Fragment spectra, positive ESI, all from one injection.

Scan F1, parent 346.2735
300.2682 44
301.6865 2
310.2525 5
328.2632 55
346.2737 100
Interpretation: The ion is C22H36NO2+. tR 724 s.
Peak formulas, by exact mass: 346.2737: C22H36NO2+ precursor; 328.2632: C22H34NO+; 310.2525: C22H32N+; 300.2682: C21H34N+

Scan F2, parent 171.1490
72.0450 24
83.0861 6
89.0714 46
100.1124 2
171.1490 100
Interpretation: Ion C9H19N2O+, likely [M+H]+ of C9H18N2O; structure open. tR 726 s.
Possible structures for C9H18N2O [M+H]+ (probability): 28% 3-Cyclohexyl-1,1-dimethylurea, CN(C)C(=O)NC1CCCCC1; 72% none of these
Peak formulas, by exact mass: 171.1490: C9H19N2O+ precursor; 100.1124: C6H14N+; 89.0714: C3H9N2O+; 83.0861: C6H11+; 72.0450: C3H6NO+

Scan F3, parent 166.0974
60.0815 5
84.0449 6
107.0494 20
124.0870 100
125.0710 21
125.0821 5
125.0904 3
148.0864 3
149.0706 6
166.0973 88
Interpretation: Ion C8H12N3O+, likely [M+H]+ of C8H11N3O; structure open. tR 730 s.
Possible structures for C8H11N3O [M+H]+ (probability): 9% N-(2,5-dimethylpyrimidin-4-yl)acetamide, CC(=O)Nc1nc(C)ncc1C (in silico); 4% CC(=O)Nc1cnc(C)nc1C (in silico); 4% CC(=O)Nc1nc(C)cnc1C (in silico); 83% none of these
Peak formulas, by exact mass: 166.0973: C8H12N3O+ precursor; 149.0706: C8H9N2O+; 125.0710: C6H9N2O+; 124.0870: C6H10N3+; 107.0494: C7H7O+; 84.0449: C4H6NO+

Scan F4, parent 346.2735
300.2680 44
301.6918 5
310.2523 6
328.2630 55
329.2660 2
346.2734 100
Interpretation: The ion is C22H36NO2+. tR 730 s.
Peak formulas, by exact mass: 346.2734: C22H36NO2+ precursor; 328.2630: C22H34NO+; 300.2680: C21H34N+

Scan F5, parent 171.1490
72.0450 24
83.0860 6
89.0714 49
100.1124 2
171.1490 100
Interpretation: Ion C9H19N2O+, likely [M+H]+ of C9H18N2O; structure open. tR 732 s.
Possible structures for C9H18N2O [M+H]+ (probability): 28% 3-Cyclohexyl-1,1-dimethylurea, CN(C)C(=O)NC1CCCCC1; 72% none of these
Peak formulas, by exact mass: 171.1490: C9H19N2O+ precursor; 100.1124: C6H14N+; 89.0714: C3H9N2O+; 83.0860: C6H11+; 72.0450: C3H6NO+

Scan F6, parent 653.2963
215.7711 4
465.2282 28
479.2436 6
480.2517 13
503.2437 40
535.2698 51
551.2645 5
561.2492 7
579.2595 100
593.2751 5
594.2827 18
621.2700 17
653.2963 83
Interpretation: Ion C37H41N4O7+, likely [M+H]+ of C37H40N4O7; structure open. Likely class: Tetrapyrroles and derivatives. tR 733 s.
Possible structures for C37H40N4O7 [M+H]+ (probability): 30% C=Cc1c(C)c2cc3nc(c4c5nc(cc6[nH]c(cc1[nH]2)c(C)c6CC)C(C)=C5C(=O)OC4(OC)C(=O)OC)C(CCC(=O)OC)C3C; 24% C=Cc1c2[nH]c(c1C)C=C1N=C(C(=C(O)C(=O)OC)C3=NC(=CC4=NC(=C2)C(C)=C4CC)C(C)=C3C(=O)OC)C(CCC(=O)OC)C1C; 3% CCC1=C(C=O)c2cc3[nH]c(cc4nc(c5c6[nH]c(cc1n2)c(C)c6C(=O)C5(OC)C(=O)OC)C(CCC(=O)OC)C4C)c(C)c3CC (in silico); 43% none of these
Peak formulas, by exact mass: 653.2963: C37H41N4O7+ precursor; 621.2700: C36H37N4O6+; 593.2751: C35H37N4O5+; 579.2595: C34H35N4O5+; 561.2492: C34H33N4O4+; 551.2645: C33H35N4O4+

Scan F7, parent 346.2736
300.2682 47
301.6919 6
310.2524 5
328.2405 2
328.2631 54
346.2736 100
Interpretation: The ion is C22H36NO2+. tR 736 s.
Peak formulas, by exact mass: 346.2736: C22H36NO2+ precursor; 328.2631: C22H34NO+; 310.2524: C22H32N+; 300.2682: C21H34N+

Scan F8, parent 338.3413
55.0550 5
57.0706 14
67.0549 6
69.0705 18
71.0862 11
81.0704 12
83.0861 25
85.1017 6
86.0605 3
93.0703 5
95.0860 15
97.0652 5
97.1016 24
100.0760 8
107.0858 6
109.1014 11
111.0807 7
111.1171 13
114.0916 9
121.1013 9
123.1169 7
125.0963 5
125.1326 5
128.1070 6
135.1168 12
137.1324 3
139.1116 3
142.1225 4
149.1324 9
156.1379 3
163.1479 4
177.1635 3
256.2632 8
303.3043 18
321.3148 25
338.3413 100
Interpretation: Ion C22H44NO+, likely [M+H]+ of C22H43NO; structure open. Likely class: Fatty Acyls. tR 737 s.
Peak formulas, by exact mass: 338.3413: C22H44NO+ precursor; 321.3148: C22H41O+; 303.3043: C22H39+; 256.2632: C16H34NO+; 177.1635: C13H21+; 163.1479: C12H19+; 156.1379: C9H18NO+; 149.1324: C11H17+; 142.1225: C8H16NO+; 139.1116: C9H15O+; 137.1324: C10H17+; 135.1168: C10H15+; 128.1070: C7H14NO+; 125.1326: C9H17+; 125.0963: C8H13O+; 123.1169: C9H15+; 121.1013: C9H13+; 114.0916: C6H12NO+; 111.1171: C8H15+; 111.0807: C7H11O+; 109.1014: C8H13+; 107.0858: C8H11+; 100.0760: C5H10NO+; 97.1016: C7H13+; 97.0652: C6H9O+; 95.0860: C7H11+; 93.0703: C7H9+; 86.0605: C4H8NO+; 85.1017: C6H13+; 83.0861: C6H11+; 81.0704: C6H9+; 71.0862: C5H11+; 69.0705: C5H9+; 67.0549: C5H7+; 57.0706: C4H9+; 55.0550: C4H7+

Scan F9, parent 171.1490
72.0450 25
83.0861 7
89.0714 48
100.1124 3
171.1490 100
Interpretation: Ion C9H19N2O+, likely [M+H]+ of C9H18N2O; structure open. tR 739 s.
Possible structures for C9H18N2O [M+H]+ (probability): 28% 3-Cyclohexyl-1,1-dimethylurea, CN(C)C(=O)NC1CCCCC1; 72% none of these
Peak formulas, by exact mass: 171.1490: C9H19N2O+ precursor; 100.1124: C6H14N+; 89.0714: C3H9N2O+; 83.0861: C6H11+; 72.0450: C3H6NO+

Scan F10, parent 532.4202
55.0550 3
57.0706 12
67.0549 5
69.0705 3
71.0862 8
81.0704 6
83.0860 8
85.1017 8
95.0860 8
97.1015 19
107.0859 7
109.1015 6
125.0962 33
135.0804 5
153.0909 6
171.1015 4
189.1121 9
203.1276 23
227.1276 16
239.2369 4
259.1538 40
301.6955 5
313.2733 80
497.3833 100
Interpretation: Ion C29H58NO7+, likely [M+NH4]+ of C29H54O7; structure open. Likely class: Glycerolipids. tR 739 s.
Possible structures for C29H54O7 [M+NH4]+ (probability): 5% CCCCCCCCCCCCCCCC(=O)OCC(CO)OC(=O)CCCCCCCC(=O)OC (in silico); 5% CCCCCCCCCCCCCCCC(=O)OC(CO)COC(=O)CCCCCCCC(=O)OC (in silico); 90% none of these
Peak formulas, by exact mass: 497.3833: C29H53O6+; 313.2733: C19H37O3+; 259.1538: C13H23O5+; 239.2369: C16H31O+; 227.1276: C12H19O4+; 203.1276: C10H19O4+; 189.1121: C9H17O4+; 153.0909: C9H13O2+; 135.0804: C9H11O+; 125.0962: C8H13O+; 109.1015: C8H13+; 107.0859: C8H11+; 97.1015: C7H13+; 95.0860: C7H11+; 85.1017: C6H13+; 83.0860: C6H11+; 81.0704: C6H9+; 71.0862: C5H11+; 67.0549: C5H7+; 57.0706: C4H9+

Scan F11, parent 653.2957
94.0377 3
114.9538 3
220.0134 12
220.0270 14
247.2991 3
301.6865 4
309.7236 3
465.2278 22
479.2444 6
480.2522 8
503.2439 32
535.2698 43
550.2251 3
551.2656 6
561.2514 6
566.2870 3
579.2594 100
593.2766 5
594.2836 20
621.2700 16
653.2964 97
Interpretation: Ion C37H41N4O7+, likely [M+H]+ of C37H40N4O7; structure open. Likely class: Tetrapyrroles and derivatives. tR 740 s.
Possible structures for C37H40N4O7 [M+H]+ (probability): 30% C=Cc1c(C)c2cc3nc(c4c5nc(cc6[nH]c(cc1[nH]2)c(C)c6CC)C(C)=C5C(=O)OC4(OC)C(=O)OC)C(CCC(=O)OC)C3C; 24% C=Cc1c2[nH]c(c1C)C=C1N=C(C(=C(O)C(=O)OC)C3=NC(=CC4=NC(=C2)C(C)=C4CC)C(C)=C3C(=O)OC)C(CCC(=O)OC)C1C; 3% CCC1=C(C=O)c2cc3[nH]c(cc4nc(c5c6[nH]c(cc1n2)c(C)c6C(=O)C5(OC)C(=O)OC)C(CCC(=O)OC)C4C)c(C)c3CC (in silico); 43% none of these
Peak formulas, by exact mass: 653.2964: C37H41N4O7+ precursor; 621.2700: C36H37N4O6+; 594.2836: C35H38N4O5+•; 593.2766: C35H37N4O5+; 579.2594: C34H35N4O5+; 561.2514: C34H33N4O4+; 551.2656: C33H35N4O4+

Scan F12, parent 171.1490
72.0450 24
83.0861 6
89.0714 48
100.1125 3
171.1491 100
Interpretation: Ion C9H19N2O+, likely [M+H]+ of C9H18N2O; structure open. tR 751 s.
Possible structures for C9H18N2O [M+H]+ (probability): 28% 3-Cyclohexyl-1,1-dimethylurea, CN(C)C(=O)NC1CCCCC1; 72% none of these
Peak formulas, by exact mass: 171.1491: C9H19N2O+ precursor; 100.1125: C6H14N+; 89.0714: C3H9N2O+; 83.0861: C6H11+; 72.0450: C3H6NO+

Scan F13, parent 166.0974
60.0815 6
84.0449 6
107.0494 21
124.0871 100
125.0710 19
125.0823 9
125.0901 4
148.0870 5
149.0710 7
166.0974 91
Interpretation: Ion C8H12N3O+, likely [M+H]+ of C8H11N3O; structure open. tR 752 s.
Possible structures for C8H11N3O [M+H]+ (probability): 9% N-(2,5-dimethylpyrimidin-4-yl)acetamide, CC(=O)Nc1nc(C)ncc1C (in silico); 4% CC(=O)Nc1cnc(C)nc1C (in silico); 4% CC(=O)Nc1nc(C)cnc1C (in silico); 83% none of these
Peak formulas, by exact mass: 166.0974: C8H12N3O+ precursor; 149.0710: C8H9N2O+; 148.0870: C8H10N3+; 125.0710: C6H9N2O+; 124.0871: C6H10N3+; 107.0494: C7H7O+; 84.0449: C4H6NO+

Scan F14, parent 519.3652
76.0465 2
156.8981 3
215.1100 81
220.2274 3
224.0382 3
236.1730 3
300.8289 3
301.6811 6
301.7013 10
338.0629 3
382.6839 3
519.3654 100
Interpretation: Not annotated. tR 752 s.

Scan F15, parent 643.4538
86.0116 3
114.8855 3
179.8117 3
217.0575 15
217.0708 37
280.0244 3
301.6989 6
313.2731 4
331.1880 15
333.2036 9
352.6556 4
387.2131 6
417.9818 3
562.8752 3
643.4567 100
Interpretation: The ion is C37H64NaO7+. This ion alone may not settle the call. tR 753 s.
Peak formulas, by exact mass: 643.4567: C37H64NaO7+ precursor; 333.2036: C18H30NaO4+; 331.1880: C18H28NaO4+; 217.0708: C9H13O6+

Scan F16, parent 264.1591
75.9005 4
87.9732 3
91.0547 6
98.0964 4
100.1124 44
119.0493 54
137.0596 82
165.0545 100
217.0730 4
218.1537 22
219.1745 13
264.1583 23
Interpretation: Ion C15H22NO3+, likely [M+H]+ of C15H21NO3; structure open. Likely class: Carboxylic acids and derivatives. tR 755 s.
Possible structures for C15H21NO3 [M+H]+ (probability): 21% 2-(cyclohexylamino)-2-(4-hydroxyphenyl)propanoic acid, CC(NC1CCCCC1)(C(=O)O)c1ccc(O)cc1; 79% none of these
Peak formulas, by exact mass: 264.1583: C15H22NO3+ precursor; 218.1537: C14H20NO+; 165.0545: C9H9O3+; 137.0596: C8H9O2+; 119.0493: C8H7O+; 100.1124: C6H14N+; 91.0547: C7H7+

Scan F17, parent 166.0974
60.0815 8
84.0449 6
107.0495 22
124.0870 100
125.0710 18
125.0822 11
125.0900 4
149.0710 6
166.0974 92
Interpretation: Ion C8H12N3O+, likely [M+H]+ of C8H11N3O; structure open. tR 761 s.
Possible structures for C8H11N3O [M+H]+ (probability): 9% N-(2,5-dimethylpyrimidin-4-yl)acetamide, CC(=O)Nc1nc(C)ncc1C (in silico); 4% CC(=O)Nc1cnc(C)nc1C (in silico); 4% CC(=O)Nc1nc(C)cnc1C (in silico); 83% none of these
Peak formulas, by exact mass: 166.0974: C8H12N3O+ precursor; 149.0710: C8H9N2O+; 125.0710: C6H9N2O+; 124.0870: C6H10N3+; 107.0495: C7H7O+; 84.0449: C4H6NO+

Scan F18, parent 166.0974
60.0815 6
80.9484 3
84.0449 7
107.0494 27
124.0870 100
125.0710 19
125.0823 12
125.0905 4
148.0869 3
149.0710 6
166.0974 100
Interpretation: Ion C8H12N3O+, likely [M+H]+ of C8H11N3O; structure open. tR 769 s.
Possible structures for C8H11N3O [M+H]+ (probability): 9% N-(2,5-dimethylpyrimidin-4-yl)acetamide, CC(=O)Nc1nc(C)ncc1C (in silico); 4% CC(=O)Nc1cnc(C)nc1C (in silico); 4% CC(=O)Nc1nc(C)cnc1C (in silico); 83% none of these
Peak formulas, by exact mass: 166.0974: C8H12N3O+ precursor; 149.0710: C8H9N2O+; 125.0710: C6H9N2O+; 124.0870: C6H10N3+; 107.0494: C7H7O+; 84.0449: C4H6NO+

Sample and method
Source given for the study: Synechococcus and Environmental
Acquired on: Q-Exactive HF
Preparation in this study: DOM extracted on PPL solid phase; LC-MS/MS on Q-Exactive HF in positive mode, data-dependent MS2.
Method: Q-Exactive HF, positive mode, MS2
Study: InterLab DOM Comparison Lab 8 - Raw and mzML files
Tags: InterLab DOM Samples
Accession: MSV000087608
